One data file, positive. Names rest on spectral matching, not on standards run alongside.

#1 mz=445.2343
178.050 [1.00] [C9H8NO3+] 187.149 [0.24] [C14H19+] 204.030 [0.11] [C10H6NO4+] 205.158 [0.13] [C14H21O+] 222.076 [0.18] [C11H12NO4+] 366.209 [0.13] [C23H28NO3+ (loss of CH5NO3)] 384.220 [0.12] [C23H30NO4+ (loss of CH3NO2)] 402.230 [0.41] [C23H32NO5+ (loss of HNCO)] 417.227 [0.19] 445.233 [0.20] [C24H33N2O6+ precursor]
Ion C24H33N2O6+, likely [M+H]+ of C24H32N2O6; structure open. Confidence 0.97. Retention time: 214 s.
Structure candidates for C24H32N2O6 [M+H]+, most likely first: 0.19 CC1CCC2C(C)(C)C(O)C(O)CC2(C)C12Cc1c(O)cc3c(c1O2)CN(C(N)=O)C3=O (in silico); 0.81 none of these

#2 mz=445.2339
178.050 [1.00] [C9H8NO3+] 179.054 [0.09] 187.150 [0.15] 204.028 [0.09] [C10H6NO4+] 205.158 [0.11] [C14H21O+] 220.098 [0.08] [C12H14NO3+] 384.218 [0.12] [C23H30NO4+ (loss of CH3NO2)] 402.228 [0.37] [C23H32NO5+ (loss of HNCO)] 403.236 [0.11] 445.234 [0.15] [C24H33N2O6+ precursor]
Ion C24H33N2O6+, likely [M+H]+ of C24H32N2O6; structure open. Confidence 0.97. Retention time: 216 s.
Structure candidates for C24H32N2O6 [M+H]+, most likely first: 0.19 CC1CCC2C(C)(C)C(O)C(O)CC2(C)C12Cc1c(O)cc3c(c1O2)CN(C(N)=O)C3=O (in silico); 0.81 none of these

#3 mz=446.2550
135.117 [0.22] [C10H15+] 222.077 [0.96] [C11H12NO4+] 260.093 [0.52] [C14H14NO4+] 262.108 [0.43] [C14H16NO4+] 276.124 [0.30] [C15H18NO4+] 288.124 [0.89] [C16H18NO4+] 342.171 [0.28] [C20H24NO4+] 410.233 [0.45] [C25H32NO4+ (loss of 2 H2O)] 428.244 [1.00] [C25H34NO5+ (loss of H2O)] 429.247 [0.30]
Ion C25H36NO6+, likely [M+H]+ of C25H35NO6; structure open. Confidence 0.92. Retention time: 221 s.
Structure candidates, most likely first: 0.09 SMTP-2, CC(=CCCC1(C)Oc2c(c(O)cc3c2CN(CCO)C3=O)CC1O)CCC(O)C(C)(C)O as [M+H-H2O]+; 0.09 CC(=CCCC1(C)C=Cc2c(O)cc3c(c2O1)CN(CCO)C3=O)CCC(O)C(C)(C)O as [M+H]+ (in silico); 0.07 CC1CCC2C(C)(C)C(O)C(O)CC2(C)C12Cc1c(O)cc3c(c1O2)CN(CCO)C3=O as [M+H]+; 0.04 CC(=CCCC1(C)C=Cc2c(cc3c(c2O)CN(CCO)C3=O)O1)CCC(O)C(C)(C)O as [M+H]+ (in silico); 0.71 none of these

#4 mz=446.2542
189.164 [0.07] [C14H21+] 204.064 [0.07] [C11H10NO3+] 222.076 [1.00] [C11H12NO4+] 223.081 [0.18] 274.108 [0.10] [C15H16NO4+] 410.233 [0.21] [C25H32NO4+ (loss of 2 H2O)] 428.243 [0.89] [C25H34NO5+ (loss of H2O)] 429.247 [0.24] 444.273 [0.31] 446.255 [0.59] [C25H36NO6+ precursor]
Ion C25H36NO6+, likely [M+H]+ of C25H35NO6; structure open. Confidence 0.97. Retention time: 224 s.

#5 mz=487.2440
178.050 [1.00] [C9H8NO3+] 179.054 [0.12] 187.148 [0.22] [C14H19+] 204.030 [0.11] [C10H6NO4+] 205.159 [0.10] [C14H21O+] 221.057 [0.09] [C10H9N2O4+] 222.077 [0.10] [C11H12NO4+] 366.207 [0.16] [C23H28NO3+] 384.218 [0.13] [C23H30NO4+] 444.239 [0.25] [C25H34NO6+ (loss of HNCO)]
Ion C26H35N2O7+, likely [M+H]+ of C26H34N2O7; structure open. Confidence 0.97. Retention time: 225 s.

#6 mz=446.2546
189.165 [0.04] 204.066 [0.04] 210.076 [0.03] 222.076 [1.00] [C11H12NO4+] 223.081 [0.15] 274.108 [0.04] 410.234 [0.05] [C25H32NO4+ (loss of 2 H2O)] 428.244 [0.31] [C25H34NO5+ (loss of H2O)] 429.247 [0.09] 446.255 [0.32] [C25H36NO6+ precursor]
Ion C25H36NO6+, likely [M+H]+ of C25H35NO6; structure open. Confidence 0.99. Retention time: 229 s.

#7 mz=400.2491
163.039 [0.01] [C9H7O3+] 178.050 [0.06] [C9H8NO3+] 179.054 [0.01] 189.164 [0.01] [C14H21+] 192.066 [0.08] [C10H10NO3+] 193.073 [0.10] 194.081 [0.03] [C10H12NO3+] 382.237 [0.01] [C24H32NO3+ (loss of H2O)] 400.249 [1.00] [C24H34NO4+ precursor]
Ion C24H34NO4+, likely [M+H]+ of C24H33NO4; structure open. Confidence 0.99. Retention time: 229 s.
Structure candidates for C24H33NO4 [M+H]+, most likely first: 0.12 CC1NC(=O)c2cc(O)c3c(c21)OC12CCC(O)C(C)(C)C1CCC(C)C2(C)C3; 0.06 COc1cc2c(c3c1CC1(O3)C(C)CCC3C(C)(C)C(O)CCC31C)CNC2=O (in silico); 0.04 CC1CCC2C(C)(C)C(O)CCC23Oc2c(c(O)cc4c2CN(C)C4=O)CC13C; 0.03 Stachybotrin E, CC1CCC2C(C)(C)C(O)CCC2(C)C12Cc1c(O)cc3c(c1O2)CN(C)C3=O; 0.75 none of these

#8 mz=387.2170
163.039 [1.00] [C9H7O3+] 164.043 [0.08] 165.055 [0.10] [C9H9O3+] 181.050 [0.12] [C9H9O4+] 187.148 [0.11] [C14H19+] 203.070 [0.09] [C12H11O3+] 217.087 [0.09] [C13H13O3+] 229.087 [0.11] [C14H13O3+] 369.207 [0.08] [C23H29O4+ (loss of H2O)] 387.216 [0.15] [C23H31O5+ precursor]
Composition C23H31O5+; not identified further. Confidence 0.99. Retention time: 231 s.

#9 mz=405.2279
135.044 [0.05] [C8H7O2+] 163.039 [1.00] [C9H7O3+] 164.043 [0.10] 181.050 [0.38] [C9H9O4+] 187.148 [0.20] [C14H19+] 189.164 [0.08] [C14H21+] 351.197 [0.07] [C23H27O3+ (loss of 3 H2O)] 369.206 [0.06] [C23H29O4+ (loss of 2 H2O)] 387.217 [0.23] [C23H31O5+ (loss of H2O)] 388.221 [0.06]
Level 2: C23H32O6 | [M+H]+ | CC1CCC2C(C)(C)C(O)C(O)CC2(C)C12Cc1c(O)cc(CO)c(C=O)c1O2. Retention time: 236 s.

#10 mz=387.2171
145.101 [0.04] [C11H13+] 163.039 [1.00] [C9H7O3+] 164.043 [0.10] 181.050 [0.10] [C9H9O4+] 187.148 [0.17] [C14H19+] 188.151 [0.03] 189.164 [0.04] [C14H21+] 351.196 [0.06] [C23H27O3+ (loss of 2 H2O)] 369.207 [0.04] [C23H29O4+ (loss of H2O)] 387.217 [0.27] [C23H31O5+ precursor]
Composition C23H31O5+; not identified further. Class: Benzofurans. Confidence 0.99. Retention time: 236 s.

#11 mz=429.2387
178.050 [1.00] [C9H8NO3+] 179.053 [0.11] 189.164 [0.20] [C14H21+] 204.029 [0.12] [C10H6NO4+] 221.056 [0.17] [C10H9N2O4+] 221.104 [0.08] 368.223 [0.15] [C23H30NO3+ (loss of CH3NO2)] 386.234 [0.20] [C23H32NO4+ (loss of HNCO)] 427.210 [0.15] 429.239 [0.16] [C24H33N2O5+ precursor]
Ion C24H33N2O5+, likely [M+H]+ of C24H32N2O5; structure open. Class: Isoindoles and derivatives. Confidence 0.99. Retention time: 236 s.

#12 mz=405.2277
145.101 [0.05] [C11H13+] 163.039 [1.00] [C9H7O3+] 164.043 [0.10] 181.050 [0.34] [C9H9O4+] 187.148 [0.22] [C14H19+] 189.164 [0.08] [C14H21+] 351.196 [0.08] [C23H27O3+ (loss of 3 H2O)] 369.207 [0.07] [C23H29O4+ (loss of 2 H2O)] 387.218 [0.30] [C23H31O5+ (loss of H2O)] 388.222 [0.07]
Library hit: CC1CCC2C(C)(C)C(O)C(O)CC2(C)C12Cc1c(O)cc(CO)c(C=O)c1O2; C23H32O6; [M+H]+. Retention time: 238 s.

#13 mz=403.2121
119.086 [0.16] [C9H11+] 133.101 [0.12] [C10H13+] 151.039 [0.19] [C8H7O3+] 179.034 [1.00] [C9H7O4+] 180.038 [0.10] 187.149 [0.23] [C14H19+] 188.156 [0.11] 189.164 [0.21] [C14H21+] 193.050 [0.14] [C10H9O4+] 367.192 [0.11] [C23H27O4+ (loss of 2 H2O)]
Composition C23H31O6+; not identified further. Confidence 1.00. Retention time: 249 s.

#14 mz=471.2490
178.050 [1.00] [C9H8NO3+] 179.053 [0.10] 189.164 [0.34] [C14H21+] 191.179 [0.09] [C14H23+] 204.030 [0.11] [C10H6NO4+] 221.056 [0.17] [C10H9N2O4+] 368.224 [0.29] [C23H30NO3+] 411.229 [0.17] [C24H31N2O4+ (loss of C2H4O2)] 428.244 [0.12] [C25H34NO5+ (loss of HNCO)] 469.221 [0.13]
Ion C26H35N2O6+, likely [M+H]+ of C26H34N2O6; structure open. Confidence 0.99. Retention time: 249 s.
Structure candidates for C26H34N2O6 [M+H]+, most likely first: 0.07 CC(=O)OC1CCC2(C)C(CCC(C)C23Cc2c(O)cc4c(c2O3)CN(C(N)=O)C4=O)C1(C)C (in silico); 0.04 CC(=O)OC1CCC23Oc4c(c(O)cc5c4CN(C(N)=O)C5=O)CC2(C)C(C)CCC3C1(C)C (in silico); 0.89 none of these

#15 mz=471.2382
145.101 [0.07] [C11H13+] 163.039 [1.00] [C9H7O3+] 164.043 [0.10] 187.148 [0.33] [C14H19+] 188.152 [0.05] 189.164 [0.10] [C14H21+] 351.196 [0.13] [C23H27O3+] 352.201 [0.04] 369.207 [0.14] [C23H29O4+] 471.239 [0.26] [C27H35O7+ precursor]
Composition C27H35O7+; not identified further. Confidence 0.99. Retention time: 268 s.

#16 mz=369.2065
121.101 [0.13] [C9H13+] 135.117 [0.11] [C10H15+] 151.039 [0.22] [C8H7O3+] 163.039 [0.75] [C9H7O3+] 175.148 [0.21] [C13H19+] 179.034 [1.00] [C9H7O4+] 189.164 [0.26] [C14H21+] 190.172 [0.21] 191.180 [0.14] [C14H23+] 207.066 [0.12] [C11H11O4+]
Composition C23H29O4+; not identified further. Confidence 1.00. Retention time: 283 s.

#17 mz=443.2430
119.085 [0.08] [C9H11+] 163.039 [0.13] [C9H7O3+] 179.034 [0.44] [C9H7O4+] 189.164 [0.42] [C14H21+] 190.168 [0.09] 193.050 [1.00] [C10H9O4+] 194.053 [0.11] 217.049 [0.13] [C12H9O4+] 383.222 [0.21] [C24H31O4+ (loss of C2H4O2)] 443.244 [0.11] [C26H35O6+ precursor]
Composition C26H35O6+; not identified further. Confidence 0.99. Retention time: 286 s.

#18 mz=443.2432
133.101 [0.08] [C10H13+] 163.039 [0.14] [C9H7O3+] 179.034 [0.47] [C9H7O4+] 189.164 [0.47] [C14H21+] 190.168 [0.08] 193.050 [1.00] [C10H9O4+] 194.053 [0.13] 217.050 [0.14] [C12H9O4+] 383.223 [0.22] [C24H31O4+ (loss of C2H4O2)] 443.243 [0.12] [C26H35O6+ precursor]
Composition C26H35O6+; not identified further. Confidence 0.99. Retention time: 294 s.

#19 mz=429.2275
121.101 [0.30] [C9H13+] 135.117 [0.29] [C10H15+] 151.039 [0.16] [C8H7O3+] 175.148 [0.16] [C13H19+] 179.034 [1.00] [C9H7O4+] 189.164 [0.41] [C14H21+] 190.171 [0.31] 191.179 [0.21] [C14H23+] 207.065 [0.23] [C11H11O4+] 369.206 [0.21] [C23H29O4+ (loss of C2H4O2)]
[M+H]+ of C25H32O6; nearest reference CC(=O)OC1CCC2(C)C(CCC(C)C23Cc2c(O)cc4c(c2O3)COC4=O)C1(C)C, or a close isomer. Retention time: 295 s.

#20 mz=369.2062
119.085 [0.07] [C9H11+] 121.101 [0.13] [C9H13+] 135.117 [0.09] [C10H15+] 151.038 [0.08] [C8H7O3+] 163.039 [1.00] [C9H7O3+] 165.055 [0.12] [C9H9O3+] 179.034 [0.44] [C9H7O4+] 189.164 [0.10] [C14H21+] 191.179 [0.07] [C14H23+] 353.213 [0.07]
Composition C23H29O4+; not identified further. Confidence 1.00. Retention time: 295 s.

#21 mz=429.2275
121.101 [0.26] [C9H13+] 135.117 [0.28] [C10H15+] 163.039 [0.13] [C9H7O3+] 175.149 [0.15] [C13H19+] 179.034 [1.00] [C9H7O4+] 189.164 [0.38] [C14H21+] 190.171 [0.29] 191.178 [0.19] [C14H23+] 207.066 [0.20] [C11H11O4+] 369.207 [0.19] [C23H29O4+ (loss of C2H4O2)]
[M+H]+ of C25H32O6; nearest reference CC(=O)OC1CCC2(C)C(CCC(C)C23Cc2c(O)cc4c(c2O3)COC4=O)C1(C)C, or a close isomer. Retention time: 296 s.

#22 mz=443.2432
119.086 [0.08] [C9H11+] 163.039 [0.13] [C9H7O3+] 179.034 [0.43] [C9H7O4+] 189.164 [0.41] [C14H21+] 190.168 [0.09] 193.050 [1.00] [C10H9O4+] 194.053 [0.12] 217.050 [0.14] [C12H9O4+] 383.223 [0.20] [C24H31O4+ (loss of C2H4O2)] 443.243 [0.11] [C26H35O6+ precursor]
Composition C26H35O6+; not identified further. Confidence 0.99. Retention time: 296 s.

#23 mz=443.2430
133.101 [0.08] [C10H13+] 163.039 [0.11] [C9H7O3+] 179.034 [0.44] [C9H7O4+] 189.164 [0.44] [C14H21+] 190.168 [0.10] 193.050 [1.00] [C10H9O4+] 194.053 [0.11] 217.049 [0.15] [C12H9O4+] 383.222 [0.23] [C24H31O4+ (loss of C2H4O2)] 443.244 [0.12] [C26H35O6+ precursor]
Composition C26H35O6+; not identified further. Confidence 0.99. Retention time: 298 s.

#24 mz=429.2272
121.101 [0.30] [C9H13+] 135.117 [0.29] [C10H15+] 163.039 [0.32] [C9H7O3+] 175.149 [0.18] [C13H19+] 179.034 [1.00] [C9H7O4+] 189.164 [0.41] [C14H21+] 190.171 [0.30] 191.179 [0.25] [C14H23+] 207.066 [0.27] [C11H11O4+] 369.207 [0.25] [C23H29O4+ (loss of C2H4O2)]
Level 3: C25H32O6 | [M+H]+ | CC(=O)OC1CCC2(C)C(CCC(C)C23Cc2c(O)cc4c(c2O3)COC4=O)C1(C)C or isomer. Retention time: 298 s.

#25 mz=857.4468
121.101 [0.07] [C9H13+] 189.164 [0.10] [C14H21+] 273.112 [0.06] [C16H17O4+] 367.189 [0.07] [C23H27O4+] 369.206 [1.00] [C23H29O4+] 370.209 [0.27] 371.218 [0.07] 429.227 [0.11] [C25H33O6+] 443.244 [0.07] [C26H35O6+] 839.436 [0.06] [C50H63O11+ (loss of H2O)]
Composition C50H65O12+; not identified further. Confidence 0.92. Retention time: 302 s.

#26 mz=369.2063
107.085 [0.11] [C8H11+] 121.101 [0.29] [C9H13+] 135.117 [0.25] [C10H15+] 151.039 [0.21] [C8H7O3+] 163.039 [0.48] [C9H7O3+] 175.148 [0.14] [C13H19+] 179.034 [1.00] [C9H7O4+] 189.164 [0.24] [C14H21+] 190.171 [0.18] 191.178 [0.13] [C14H23+]
Composition C23H29O4+; not identified further. Confidence 1.00. Retention time: 303 s.

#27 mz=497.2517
236.150 [0.04] 247.058 [0.02] 437.231 [1.00] [C25H34NaO5+ (loss of C2H4O2)] 438.234 [0.30] 439.240 [0.06] 467.241 [0.06] [C26H36NaO6+ (loss of CH2O)] 497.252 [0.81] [C27H38NaO7+ precursor]
Ion C27H38NaO7+, likely [M+Na]+ of C27H38O7; structure open. Confidence 0.94. Retention time: 305 s.

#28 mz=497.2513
193.051 [0.03] 247.059 [0.06] 437.231 [1.00] [C25H34NaO5+ (loss of C2H4O2)] 438.235 [0.33] 439.238 [0.06] 497.252 [0.77] [C27H38NaO7+ precursor]
Ion C27H38NaO7+, likely [M+Na]+ of C27H38O7; structure open. Confidence 0.94. Retention time: 307 s.

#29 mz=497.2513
215.032 [0.02] 390.181 [0.08] 405.204 [0.09] 406.207 [0.03] 437.231 [1.00] [C25H34NaO5+ (loss of C2H4O2)] 438.234 [0.29] 439.236 [0.04] 497.252 [0.78] [C27H38NaO7+ precursor]
Ion C27H38NaO7+, likely [M+Na]+ of C27H38O7; structure open. Confidence 0.95. Retention time: 310 s.

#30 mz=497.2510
215.032 [0.03] 373.177 [0.06] [C25H25O3+] 390.179 [0.09] 405.203 [0.23] 406.208 [0.05] 437.230 [1.00] [C25H34NaO5+ (loss of C2H4O2)] 438.234 [0.30] 439.237 [0.06] 465.226 [0.12] [C26H34NaO6+ (loss of CH4O)] 497.252 [0.90] [C27H38NaO7+ precursor]
Ion C27H38NaO7+, likely [M+Na]+ of C27H38O7; structure open. Confidence 0.95. Retention time: 311 s.

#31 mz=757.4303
189.164 [0.10] [C14H21+] 191.179 [0.10] [C14H23+] 369.207 [1.00] [C23H29O4+] 370.210 [0.26] 371.222 [0.37] [C23H31O4+] 372.225 [0.08] 387.217 [0.37] [C23H31O5+] 388.221 [0.09] 739.420 [0.26] [C46H59O8+ (loss of H2O)] 740.424 [0.12]
Ion C46H61O9+, likely [M+H]+ of C46H60O9; structure open. Confidence 0.93. Retention time: 312 s.

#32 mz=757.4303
189.164 [0.11] [C14H21+] 191.180 [0.11] [C14H23+] 369.207 [1.00] [C23H29O4+] 370.210 [0.24] 371.222 [0.43] [C23H31O4+] 372.226 [0.10] 387.217 [0.35] [C23H31O5+] 388.221 [0.09] 739.420 [0.23] [C46H59O8+ (loss of H2O)] 740.425 [0.12]
Ion C46H61O9+, likely [M+H]+ of C46H60O9; structure open. Confidence 0.93. Retention time: 313 s.

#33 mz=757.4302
189.164 [0.10] [C14H21+] 191.179 [0.12] [C14H23+] 369.207 [1.00] [C23H29O4+] 370.210 [0.25] 371.222 [0.51] [C23H31O4+] 372.225 [0.13] 387.217 [0.39] [C23H31O5+] 388.221 [0.09] 739.420 [0.30] [C46H59O8+ (loss of H2O)] 740.423 [0.14]
Ion C46H61O9+, likely [M+H]+ of C46H60O9; structure open. Confidence 0.93. Retention time: 315 s.

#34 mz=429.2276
121.101 [0.27] [C9H13+] 135.117 [0.23] [C10H15+] 163.039 [1.00] [C9H7O3+] 175.148 [0.23] [C13H19+] 179.034 [0.93] [C9H7O4+] 189.164 [0.46] [C14H21+] 190.171 [0.27] 217.086 [0.22] 351.196 [0.33] [C23H27O3+ (loss of C2H6O3)] 369.208 [0.51] [C23H29O4+ (loss of C2H4O2)]
C25H32O6, [M+H]+: CC(=O)OC1CCC2(C)C(CCC(C)C23Cc2c(O)cc4c(c2O3)COC4=O)C1(C)C or an isomer (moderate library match). Retention time: 316 s.

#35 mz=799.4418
323.056 [0.10] [C18H11O6+] 369.207 [0.33] [C23H29O4+] 513.228 [0.23] [C32H33O6+] 531.238 [0.28] [C32H35O7+] 721.411 [0.29] [C46H57O7+ (loss of C2H6O3)] 722.414 [0.15] 781.432 [1.00] [C48H61O9+ (loss of H2O)] 782.435 [0.52] 783.439 [0.14] 799.442 [0.27] [C48H63O10+ precursor]
Composition C48H63O10+; not identified further. Confidence 0.91. Retention time: 317 s.

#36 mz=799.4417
369.207 [0.47] [C23H29O4+] 371.222 [0.14] [C23H31O4+] 513.228 [0.27] [C32H33O6+] 531.239 [0.33] [C32H35O7+] 721.410 [0.27] [C46H57O7+ (loss of C2H6O3)] 722.415 [0.13] 781.432 [1.00] [C48H61O9+ (loss of H2O)] 782.435 [0.51] 783.439 [0.14] 799.443 [0.23] [C48H63O10+ precursor]
Composition C48H63O10+; not identified further. Confidence 0.91. Retention time: 319 s.

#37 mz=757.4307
189.165 [0.11] [C14H21+] 191.180 [0.11] [C14H23+] 353.212 [0.13] [C23H29O3+] 369.207 [1.00] [C23H29O4+] 370.211 [0.25] 371.222 [0.47] [C23H31O4+] 372.226 [0.14] 387.218 [0.38] [C23H31O5+] 739.421 [0.26] [C46H59O8+ (loss of H2O)] 740.425 [0.13]
Ion C46H61O9+, likely [M+H]+ of C46H60O9; structure open. Confidence 0.93. Retention time: 319 s.

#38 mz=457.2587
151.040 [0.18] [C8H7O3+] 163.039 [0.71] [C9H7O3+] 165.056 [0.11] [C9H9O3+] 179.035 [1.00] [C9H7O4+] 189.163 [0.34] [C14H21+] 190.168 [0.13] 193.051 [0.11] [C10H9O4+] 229.086 [0.26] [C14H13O3+] 283.130 [0.11] 369.207 [0.56] [C23H29O4+ (loss of C4H8O2)]
Composition C27H37O6+; not identified further. Confidence 0.90. Retention time: 322 s.

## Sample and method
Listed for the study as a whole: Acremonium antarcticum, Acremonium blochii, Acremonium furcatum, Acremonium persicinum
MS platform: impact HD
Preparation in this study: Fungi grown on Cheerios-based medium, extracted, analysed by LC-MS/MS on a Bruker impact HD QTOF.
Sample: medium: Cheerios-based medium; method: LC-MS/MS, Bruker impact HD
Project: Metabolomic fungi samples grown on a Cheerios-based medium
Tags: Metabolomic, fungi, Microbes, Cheerios
